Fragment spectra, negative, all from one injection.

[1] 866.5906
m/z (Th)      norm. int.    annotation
168.044       5             C4H11NO4P-
224.070       5             C7H15NO5P-
257.228       22            C19H29-
283.264       63            C18H35O2-
301.217       100           C20H29O2-
302.222       7
508.342       13            C25H51NO7P-
792.556       25            C45H79NO8P- (C3H6O2 lost)
793.557       4
Call: Level 3: PC 18:0_20:5 | C46H82NO8P | [M+CH3COO]-. Double-bond positions are not determined. Elutes at 11.9 min. CE 30.

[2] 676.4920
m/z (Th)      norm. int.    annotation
140.012       4             C2H7NO4P-
227.202       18            C14H27O2-
241.217       100           C15H29O2-
255.233       41            C16H31O2-
269.248       23            C17H33O2-
452.277       5             C21H43NO7P-
676.495       12            C36H71NO8P- (precursor)
Call: [M-H]- of PE 31:0, C36H72NO8P (rule-based lipid annotation). Only the total of carbons and double bonds is known. Elutes at 12.0 min. CE 30.

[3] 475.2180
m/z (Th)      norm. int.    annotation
57.035        29            C3H5O-
59.014        100           C2H3O2-
73.029        24            C3H5O2-
87.009        30            C3H3O3-
250.112       22
446.086       25
Call: Composition C22H35O11-; not identified further. Another ion of the same compound would help confirm this. (p = 0.92). Elutes at 12.0 min. CE 30.

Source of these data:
Source: Caenorhabditis elegans
Instrument: Thermo Orbitrap ID-X Tribrid
Time: day 1 adult
Medium: NGM plates with OP50, 51 mM NaCl
Genotype: osm-8(dr170) mutant
Method: negative mode lipidomics, C18
Material: whole worms (day 1 adults)
Sample metadata: chromatography: Reversed phase; Thermo Accucore Vanquish C18+ UHPLC (100 x 2.1mm, 1.5um)
Study: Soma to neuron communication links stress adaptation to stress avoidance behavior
